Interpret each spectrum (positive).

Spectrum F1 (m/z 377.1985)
- >30%: 81.071 [C6H9+] / 83.051 [C5H7O+] / 93.071 [C7H9+] / 95.087 [C7H11+] / 105.071 [C8H9+] / 107.087 [C8H11+] / 109.067 [C7H9O+] / 119.087 [C9H11+] / 133.103 / 145.103 / 157.103 [C12H13+] / 171.118 [C13H15+] / 173.098 [C12H13O+] / 211.114 [C15H15O+ (C6H14O5 lost)] / 215.109 [C14H15O2+ (C7H14O4 lost)] / 229.125 [C15H17O2+ (C6H12O4 lost)] / 239.110 / 253.126 / 257.120 [C16H17O3+ (C5H12O3 lost)] / 271.136 [C17H19O3+ (C4H10O3 lost)] / 285.152 [C18H21O3+ (C3H8O3 lost)] / 299.131 [C18H19O4+ (C3H10O2 lost)] / 299.167 [C19H23O3+ (C2H6O3 lost)] / 317.142 [C18H21O5+ (C3H8O lost)] / 331.157 [C19H23O5+ (C2H6O lost)] / 359.151 / 359.189 [C21H27O5+ (H2O lost)] / 377.201 [C21H29O6+ (precursor)]
Best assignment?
Likely formula C21H28O6 ([M+H]+, ion C21H29O6+). Eluted at 470 s.

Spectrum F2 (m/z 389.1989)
- >30%: 81.072 [C6H9+] / 83.051 [C5H7O+] / 93.071 [C7H9+] / 95.051 [C6H7O+] / 95.087 [C7H11+] / 105.071 [C8H9+] / 107.087 [C8H11+] / 109.066 [C7H9O+] / 119.087 [C9H11+] / 121.066 [C8H9O+] / 121.103 / 123.082 / 125.061 [C7H9O2+] / 133.103 / 135.082 / 137.061 [C8H9O2+] / 145.103 / 157.103 [C12H13+] / 159.119 [C12H15+] / 165.093 [C10H13O2+] / 173.098 [C12H13O+] / 177.093 [C11H13O2+] / 255.141 [C17H19O2+ (C5H10O4 lost)] / 325.182 [C21H25O3+ (CH2O2 + H2O lost)] / 329.141 [C19H21O5+ (C3H8O lost)] / 343.194 [C21H27O4+ (CH2O2 lost)] / 371.193 / 389.200 [C22H29O6+ (precursor)]
Which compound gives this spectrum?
Ion formula C22H29O6+; adduct and structure open. Eluted at 471 s.

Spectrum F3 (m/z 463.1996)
- >30%: 69.035 [C4H5O+] / 81.071 [C6H9+] / 83.051 [C5H7O+] / 93.071 [C7H9+] / 95.051 [C6H7O+] / 95.087 [C7H11+] / 99.046 [C5H7O2+] / 105.071 [C8H9+] / 107.087 [C8H11+] / 109.066 [C7H9O+] / 109.103 [C8H13+] / 113.061 [C6H9O2+] / 119.087 [C9H11+] / 121.067 [C8H9O+] / 121.103 / 123.082 / 133.103 / 145.103 / 147.082 [C10H11O+] / 159.082 [C11H11O+] / 161.098 [C11H13O+] / 163.077 [C10H11O2+] / 171.118 [C13H15+] / 173.098 [C12H13O+] / 288.293 / 385.167 / 445.184 / 463.199 [C24H31O9+ (precursor)]
What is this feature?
Ion formula C24H31O9+; adduct and structure open. Eluted at 477 s.

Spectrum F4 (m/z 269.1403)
- >30%: 177.093 [C11H13O2+ (C3H8O3 lost)] / 195.104 [C11H15O3+ (C3H6O2 lost)] / 209.119 [C12H17O3+ (C2H4O2 lost)] / 237.115 [C13H17O4+ (CH4O lost)]
- 10-30%: 93.073 / 107.087 [C8H11+ (C6H10O5 lost)] / 121.066 / 121.103 / 123.082 / 131.087 [C10H11+ (C4H10O5 lost)] / 135.082 / 149.098 [C10H13O+ (C4H8O4 lost)] / 153.093 [C9H13O2+ (C5H8O3 lost)] / 163.077 [C10H11O2+ (C4H10O3 lost)] / 167.108 [C10H15O2+ (C4H6O3 lost)] / 191.109 [C12H15O2+ (C2H6O3 lost)] / 205.088 / 269.139 [C14H21O5+ (precursor)]
- <10%: 109.066 [C7H9O+ (C7H12O4 lost)] / 109.103 [C8H13+ (C6H8O5 lost)] / 111.046 [C6H7O2+ (C8H14O3 lost)] / 119.087 [C9H11+ (C5H10O5 lost)] / 139.113 / 149.062 [C9H9O2+ (C5H12O3 lost)] / 159.082 / 163.113 / 209.083 [C11H13O4+ (C3H8O lost)] / 219.104 [C13H15O3+ (CH6O2 lost)]
What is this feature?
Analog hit: Methyl jasmonate | CCC=CCC1C(=O)CCC1CC(=O)OC | [M+H]+ | delta +43.9898 | +CO2. (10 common, 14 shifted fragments) So [M+H]+ of C14H20O5. The link is tentative. Eluted at 478 s.

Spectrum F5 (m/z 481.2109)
- >30%: 69.035 [C4H5O+] / 79.056 [C6H7+] / 81.071 [C6H9+] / 83.051 [C5H7O+] / 91.056 [C7H7+] / 93.071 [C7H9+] / 95.051 [C6H7O+] / 95.087 [C7H11+] / 99.046 [C5H7O2+] / 105.071 [C8H9+] / 107.087 [C8H11+] / 109.066 [C7H9O+] / 119.087 [C9H11+] / 121.067 [C8H9O+] / 121.103 / 123.082 / 125.061 [C7H9O2+] / 127.041 [C6H7O3+] / 131.087 [C10H11+] / 133.103 / 135.082 / 145.103 / 147.082 [C10H11O+] / 157.103 [C12H13+] / 159.119 [C12H15+] / 173.098 [C12H13O+] / 371.152 [C21H23O6+ (C3H10O4 lost)] / 463.199
What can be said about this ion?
Likely formula C24H32O10 ([M+H]+, ion C24H33O10+). Eluted at 478 s.

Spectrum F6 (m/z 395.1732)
- >30%: 83.051 [C5H7O+] / 90.057 / 95.087 [C7H11+] / 107.087 [C8H11+] / 109.066 [C7H9O+] / 119.087 [C9H11+] / 121.103 / 123.082 / 145.103 / 201.093 [C13H13O2+ (C7H14O6 lost)] / 211.114 [C15H15O+ (C5H12O7 lost)] / 215.109 [C14H15O2+ (C6H12O6 lost)] / 229.125 [C15H17O2+ (C5H10O6 lost)] / 243.104 [C15H15O3+ (C5H12O5 lost)] / 243.141 [C16H19O2+ (C4H8O6 lost)] / 257.120 [C16H17O3+ (C4H10O5 lost)] / 271.136 [C17H19O3+ (C3H8O5 lost)] / 285.115 [C17H17O4+ (C3H10O4 lost)] / 289.147 [C17H21O4+ (C3H6O4 lost)] / 299.131 [C18H19O4+ (C2H8O4 lost)] / 303.126 [C17H19O5+ (C3H8O3 lost)] / 317.142 [C18H21O5+ (C2H6O3 lost)] / 317.178 [C19H25O4+ (CH2O4 lost)] / 335.153 [C18H23O6+ (C2H4O2 lost)] / 345.137 [C19H21O6+ (CH6O2 lost)] / 363.146 [C19H23O7+ (CH4O lost)] / 377.163 [C20H25O7+ (H2O lost)] / 395.172 [C20H27O8+ (precursor)]
Annotation?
Likely formula C20H26O8 ([M+H]+, ion C20H27O8+). Eluted at 479 s.

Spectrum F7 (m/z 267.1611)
- >30%: 207.140 [C13H19O2+ (C2H4O2 lost)] / 249.151 [C15H21O3+ (H2O lost)] / 267.162 [C15H23O4+ (precursor)]
- 10-30%: 57.071 [C4H9+] / 93.071 [C7H9+ (C8H14O4 lost)] / 105.071 [C8H9+ (C7H14O4 lost)] / 107.087 [C8H11+ (C7H12O4 lost)] / 109.066 [C7H9O+ (C8H14O3 lost)] / 109.103 [C8H13+ (C7H10O4 lost)] / 111.046 [C6H7O2+ (C9H16O2 lost)] / 119.087 [C9H11+ (C6H12O4 lost)] / 121.103 / 123.082 / 133.103 / 145.103 / 147.082 [C10H11O+ (C5H12O3 lost)] / 151.077 [C9H11O2+ (C6H12O2 lost)] / 161.098 [C11H13O+ (C4H10O3 lost)] / 161.134 [C12H17+ (C3H6O4 lost)] / 165.093 [C10H13O2+ (C5H10O2 lost)] / 173.098 [C12H13O+ (C3H10O3 lost)] / 175.077 / 189.093 [C12H13O2+ (C3H10O2 lost)] / 189.129 [C13H17O+ (C2H6O3 lost)] / 191.108 [C12H15O2+ (C3H8O2 lost)] / 193.088 [C11H13O3+ (C4H10O lost)] / 207.103 / 209.119 [C12H17O3+ (C3H6O lost)]
Best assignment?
Ion formula C15H23O4+; adduct and structure open. Eluted at 481 s.

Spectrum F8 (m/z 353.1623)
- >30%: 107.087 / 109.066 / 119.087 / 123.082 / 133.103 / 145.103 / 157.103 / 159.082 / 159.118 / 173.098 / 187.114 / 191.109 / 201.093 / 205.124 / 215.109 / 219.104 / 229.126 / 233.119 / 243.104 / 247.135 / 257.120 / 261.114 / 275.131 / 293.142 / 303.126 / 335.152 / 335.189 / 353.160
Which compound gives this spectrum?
Not annotated. Eluted at 481 s.

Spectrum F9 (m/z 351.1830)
- >30%: 95.087 [C7H11+] / 107.087 [C8H11+] / 119.087 [C9H11+] / 157.103 [C12H13+ (C7H14O6 lost)] / 159.118 [C12H15+ (C7H12O6 lost)] / 161.098 [C11H13O+ (C8H14O5 lost)] / 171.119 [C13H15+ (C6H12O6 lost)] / 173.098 [C12H13O+ (C7H14O5 lost)] / 185.098 [C13H13O+ (C6H14O5 lost)] / 187.114 [C13H15O+ (C6H12O5 lost)] / 189.093 [C12H13O2+ (C7H14O4 lost)] / 203.109 [C13H15O2+ (C6H12O4 lost)] / 213.094 / 217.124 [C14H17O2+ (C5H10O4 lost)] / 231.104 [C14H15O3+ (C5H12O3 lost)] / 231.140 [C15H19O2+ (C4H8O4 lost)] / 245.119 [C15H17O3+ (C4H10O3 lost)] / 245.156 [C16H21O2+ (C3H6O4 lost)] / 255.141 [C17H19O2+ (C2H8O4 lost)] / 259.136 [C16H19O3+ (C3H8O3 lost)] / 273.115 [C16H17O4+ (C3H10O2 lost)] / 273.151 [C17H21O3+ (C2H6O3 lost)] / 287.167 [C18H23O3+ (CH2O2 + H2O lost)] / 291.126 [C16H19O5+ (C3H8O lost)] / 291.162 [C17H23O4+ (C2H4O2 lost)] / 315.162 [C19H23O4+ (2 H2O lost)] / 333.173 [C19H25O5+ (H2O lost)] / 351.185 [C19H27O6+ (precursor)]
What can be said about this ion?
Likely formula C19H26O6 ([M+H]+, ion C19H27O6+). Eluted at 485 s.

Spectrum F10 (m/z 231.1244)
- >30%: 139.077 [C8H11O2+ (C3H8O3 lost)] / 167.072 [C9H11O3+ (C2H8O2 lost)]
- 10-30%: 93.071 [C7H9+ (C4H10O5 lost)] / 111.082 [C7H11O+ (C4H8O4 lost)] / 121.066 [C8H9O+ (C3H10O4 lost)]
- <10%: 140.080 / 153.093 [C9H13O2+ (C2H6O3 lost)] / 157.087 [C8H13O3+ (C3H6O2 lost)] / 168.075 / 171.103 [C9H15O3+ (C2H4O2 lost)] / 185.082 [C9H13O4+ (C2H6O lost)] / 199.099 [C10H15O4+ (CH4O lost)]
Best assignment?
Likely formula C11H18O5 ([M+H]+, ion C11H19O5+). Eluted at 486 s.
Ranked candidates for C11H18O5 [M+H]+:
dimethyl 4-oxononanedioate, COC(=O)CCCCC(=O)CCC(=O)OC, p=18%
not listed, p=82%

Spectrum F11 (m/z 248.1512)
- >30%: 139.077 [C8H11O2+ (C3H11NO3 lost)] / 167.072 [C9H11O3+ (C2H11NO2 lost)] / 199.099 [C10H15O4+ (CH7NO lost)]
- 10-30%: 93.071 [C7H9+ (C4H13NO5 lost)]
- <10%: 111.082 [C7H11O+ (C4H11NO4 lost)] / 119.087 [C9H11+ (C2H11NO5 lost)] / 121.066 [C8H9O+ (C3H13NO4 lost)] / 140.080 / 147.082 [C10H11O+ (CH11NO4 lost)] / 153.093 [C9H13O2+ (C2H9NO3 lost)] / 159.119 / 161.098 / 168.075 / 171.103 [C9H15O3+ (C2H7NO2 lost)] / 185.083 [C9H13O4+ (C2H9NO lost)] / 187.114 / 189.093 / 189.129 / 206.047 / 207.140
What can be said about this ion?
Likely formula C11H18O5 ([M+NH4]+, ion C11H22NO5+). Eluted at 489 s.

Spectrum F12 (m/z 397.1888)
- >30%: 83.051 [C5H7O+] / 95.087 [C7H11+] / 107.087 [C8H11+] / 109.066 [C7H9O+] / 119.087 [C9H11+] / 123.082 / 133.103 / 145.103 / 159.119 [C12H15+] / 173.098 [C12H13O+] / 179.108 [C11H15O2+] / 189.093 [C12H13O2+] / 199.114 [C14H15O+ (C6H14O7 lost)] / 201.094 [C13H13O2+ (C7H16O6 lost)] / 203.109 [C13H15O2+ (C7H14O6 lost)] / 215.109 [C14H15O2+ (C6H14O6 lost)] / 217.124 [C14H17O2+ (C6H12O6 lost)] / 227.109 / 231.140 [C15H19O2+ (C5H10O6 lost)] / 241.125 / 245.120 [C15H17O3+ (C5H12O5 lost)] / 259.136 [C16H19O3+ (C4H10O5 lost)] / 287.132 [C17H19O4+ (C3H10O4 lost)] / 301.148 [C18H21O4+ (C2H8O4 lost)] / 305.143 [C17H21O5+ (C3H8O3 lost)] / 319.159 [C18H23O5+ (C2H6O3 lost)] / 347.153 [C19H23O6+ (CH6O2 lost)] / 379.183
What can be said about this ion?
Likely formula C20H28O8 ([M+H]+, ion C20H29O8+). Eluted at 490 s.

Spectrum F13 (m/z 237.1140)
- >30%: 177.093 [C11H13O2+ (C2H4O2 lost)] / 205.088 [C12H13O3+ (CH4O lost)]
- 10-30%: 67.056 [C5H7+ (C8H10O4 lost)] / 81.072 [C6H9+ (C7H8O4 lost)] / 93.072 [C7H9+ (C6H8O4 lost)] / 95.087 [C7H11+ (C6H6O4 lost)] / 107.087 [C8H11+ (C5H6O4 lost)] / 109.066 [C7H9O+ (C6H8O3 lost)] / 117.072 [C9H9+ (C4H8O4 lost)] / 119.087 [C9H11+ (C4H6O4 lost)] / 121.066 [C8H9O+ (C5H8O3 lost)] / 121.103 / 131.087 [C10H11+ (C3H6O4 lost)] / 135.082 / 149.098 [C10H13O+ (C3H4O3 lost)] / 159.082 [C11H11O+ (C2H6O3 lost)] / 159.119 [C12H15+ (CH2O4 lost)] / 163.077 [C10H11O2+ (C3H6O2 lost)] / 163.113 [C11H15O+ (C2H2O3 lost)] / 177.129 / 191.109 [C12H15O2+ (CH2O2 lost)] / 191.145 / 219.140 / 237.114 [C13H17O4+ (precursor)]
- <10%: 123.082 / 135.118 [C10H15+ (C3H2O4 lost)] / 178.098 / 195.103 [C11H15O3+ (C2H2O lost)]
Best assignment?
Ion formula C13H17O4+; adduct and structure open. Eluted at 490 s.

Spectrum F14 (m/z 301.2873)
- >30%: 240.235 [C15H30NO+ (C2H7NO lost)]
- 10-30%: 235.135 / 241.238 / 301.289 [C17H37N2O2+ (precursor)]
- <10%: 111.046 [C6H7O2+ (C11H30N2 lost)] / 193.124
Annotation?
Likely formula C17H36N2O2 ([M+H]+, ion C17H37N2O2+). Eluted at 494 s.

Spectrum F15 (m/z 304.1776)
- >30%: 177.093 [C11H13O2+ (C3H13NO4 lost)] / 195.104 [C11H15O3+ (C3H11NO3 lost)] / 237.115 [C13H17O4+ (CH9NO2 lost)]
- 10-30%: 121.066 [C8H9O+ (C6H17NO5 lost)] / 163.077 [C10H11O2+ (C4H15NO4 lost)] / 181.088 / 205.088 [C12H13O3+ (C2H13NO3 lost)] / 223.099 [C12H15O4+ (C2H11NO2 lost)] / 269.140 [C14H21O5+ (H2O + NH3 lost)]
- <10%: 111.046 [C6H7O2+ (C8H19NO4 lost)] / 115.041 [C5H7O3+ (C9H19NO3 lost)] / 131.087 [C10H11+ (C4H15NO6 lost)] / 135.082 / 149.098 [C10H13O+ (C4H13NO5 lost)] / 159.082 [C11H11O+ (C3H15NO5 lost)] / 171.118 [C13H15+ (CH11NO6 lost)] / 193.088 [C11H13O3+ (C3H13NO3 lost)] / 209.119 [C12H17O3+ (C2H9NO3 lost)] / 219.104 [C13H15O3+ (CH11NO3 lost)] / 238.118 / 245.119 / 255.125 [C13H19O5+ (CH7NO lost)]
Identity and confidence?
Likely formula C14H22O6 ([M+NH4]+, ion C14H26NO6+). Eluted at 495 s.

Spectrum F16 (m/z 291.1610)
- >30%: 57.035 [C3H5O+] / 57.071 [C4H9+] / 106.088 / 119.087 [C9H11+ (C8H12O4 lost)] / 135.082 / 157.103 [C12H13+ (C5H10O4 lost)] / 159.119 [C12H15+ (C5H8O4 lost)] / 171.082 [C12H11O+ (C5H12O3 lost)] / 171.119 [C13H15+ (C4H8O4 lost)] / 185.098 [C13H13O+ (C4H10O3 lost)] / 185.135 [C14H17+ (C3H6O4 lost)] / 189.093 [C12H13O2+ (C5H10O2 lost)] / 203.109 [C13H15O2+ (C4H8O2 lost)] / 217.125 [C14H17O2+ (C3H6O2 lost)] / 231.104 [C14H15O3+ (C3H8O lost)] / 231.140 [C15H19O2+ (C2H4O2 lost)] / 245.156 [C16H21O2+ (CH2O2 lost)] / 273.151 [C17H21O3+ (H2O lost)] / 291.163 [C17H23O4+ (precursor)]
- 10-30%: 88.077 / 105.071 [C8H9+ (C9H14O4 lost)] / 109.066 [C7H9O+ (C10H14O3 lost)] / 143.087 [C11H11+ (C6H12O4 lost)] / 145.103 / 175.114 [C12H15O+ (C5H8O3 lost)] / 187.114 [C13H15O+ (C4H8O3 lost)] / 213.131 / 245.119 [C15H17O3+ (C2H6O lost)]
Best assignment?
Ion formula C17H23O4+; adduct and structure open. Class: Prenol lipids. Eluted at 496 s.

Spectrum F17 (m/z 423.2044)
- >30%: 81.071 [C6H9+] / 83.051 [C5H7O+] / 93.072 [C7H9+] / 95.087 [C7H11+] / 107.087 [C8H11+] / 109.066 [C7H9O+] / 119.087 [C9H11+] / 121.066 [C8H9O+] / 121.103 / 123.082 / 133.103 / 135.082 / 145.103 / 157.103 [C12H13+] / 173.098 [C12H13O+] / 215.109 [C14H15O2+] / 229.125 [C15H17O2+ (C7H14O6 lost)] / 243.104 [C15H15O3+ (C7H16O5 lost)] / 271.136 [C17H19O3+ (C5H12O5 lost)] / 285.115 / 285.151 [C18H21O3+ (C4H10O5 lost)] / 299.131 / 313.146 [C19H21O4+ (C3H10O4 lost)] / 327.163 [C20H23O4+ (C2H8O4 lost)] / 345.173 [C20H25O5+ (C2H6O3 lost)] / 373.170 [C21H25O6+ (CH6O2 lost)] / 387.182 / 405.198
Identity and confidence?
Likely formula C22H30O8 ([M+H]+, ion C22H31O8+). Eluted at 497 s.

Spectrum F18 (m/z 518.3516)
- >30%: 500.343 [C30H46NO5+ (H2O lost)] / 518.354 [C30H48NO6+ (precursor)]
- <10%: 69.071 [C5H9+] / 79.056 [C6H7+] / 81.071 [C6H9+] / 83.051 [C5H7O+] / 93.072 [C7H9+] / 95.051 [C6H7O+] / 95.087 [C7H11+] / 99.046 [C5H7O2+] / 105.072 [C8H9+] / 107.087 [C8H11+] / 109.067 [C7H9O+] / 109.103 [C8H13+] / 119.087 [C9H11+] / 121.103 / 123.082 / 133.103 / 135.082 / 145.103 / 147.082 [C10H11O+] / 151.077 [C9H11O2+] / 157.103 [C12H13+] / 159.118 [C12H15+] / 167.073 [C9H11O3+] / 189.093 [C12H13O2+] / 482.332 [C30H44NO4+ (2 H2O lost)] / 501.347
Which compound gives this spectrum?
Ion formula C30H48NO6+; adduct and structure open. Eluted at 502 s.

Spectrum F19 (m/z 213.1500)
- >30%: 109.103 [C8H13+ (C4H8O3 lost)] / 121.103 / 137.098 [C9H13O+ (C3H8O2 lost)] / 149.134 / 177.129 [C12H17O+ (2 H2O lost)] / 195.140 [C12H19O2+ (H2O lost)]
- 10-30%: 69.071 [C5H9+ (C7H12O3 lost)] / 83.051 [C5H7O+ (C7H14O2 lost)] / 83.087 [C6H11+ (C6H10O3 lost)] / 85.066 [C5H9O+ (C7H12O2 lost)] / 93.071 [C7H9+ (C5H12O3 lost)] / 95.087 [C7H11+ (C5H10O3 lost)] / 107.087 [C8H11+ (C4H10O3 lost)] / 111.082 [C7H11O+ (C5H10O2 lost)] / 115.077 [C6H11O2+ (C6H10O lost)] / 119.087 / 135.082 / 135.118 [C10H15+ (C2H6O3 lost)] / 139.077 [C8H11O2+ (C4H10O lost)] / 149.942 / 153.093 [C9H13O2+ (C3H8O lost)] / 153.129 [C10H17O+ (C2H4O2 lost)] / 159.119 / 163.077 / 181.088
- <10%: 81.072 [C6H9+ (C6H12O3 lost)] / 97.066 [C6H9O+ (C6H12O2 lost)] / 111.046 [C6H7O2+ (C6H14O lost)]
What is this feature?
Level 3: related to the [M+H]+ ion of 5-Dodecanolide, CCCCCCCC1CCCC(=O)O1, with +O -H2 (+13.9793 Da). 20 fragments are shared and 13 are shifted. Formula C12H20O3, [M+H]+. The formula is firmer than the structure. Eluted at 508 s.

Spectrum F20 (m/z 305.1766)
- >30%: 57.071 [C4H9+] / 122.083 / 171.118 [C13H15+ (C5H10O4 lost)] / 245.121 [C15H17O3+ (C3H8O lost)] / 259.173 [C17H23O2+ (CH2O2 lost)] / 287.168 [C18H23O3+ (H2O lost)] / 305.179 [C18H25O4+ (precursor)]
- 10-30%: 71.087 [C5H11+] / 74.062 / 107.087 [C8H11+ (C10H14O4 lost)] / 119.087 [C9H11+ (C9H14O4 lost)] / 135.082 / 145.103 / 151.077 [C9H11O2+ (C9H14O2 lost)] / 157.103 [C12H13+ (C6H12O4 lost)] / 159.118 [C12H15+ (C6H10O4 lost)] / 177.093 [C11H13O2+ (C7H12O2 lost)] / 185.098 [C13H13O+ (C5H12O3 lost)] / 185.134 [C14H17+ (C4H8O4 lost)] / 199.114 [C14H15O+ (C4H10O3 lost)] / 203.109 [C13H15O2+ (C5H10O2 lost)] / 217.125 [C14H17O2+ (C4H8O2 lost)] / 227.110 [C15H15O2+ (C3H10O2 lost)] / 231.104 [C14H15O3+ (C4H10O lost)] / 231.140 [C15H19O2+ (C3H6O2 lost)] / 237.114 [C13H17O4+ (C5H8 lost)] / 245.157 [C16H21O2+ (C2H4O2 lost)] / 259.137 [C16H19O3+ (C2H6O lost)]
Which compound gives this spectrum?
Ion formula C18H25O4+; adduct and structure open. Eluted at 509 s.

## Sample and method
Listed for the study as a whole: Synechococcus, environmental samples
Mass spectrometer: Q Exactive
Material: marine DOM
Method: Pos mode, MS2
Data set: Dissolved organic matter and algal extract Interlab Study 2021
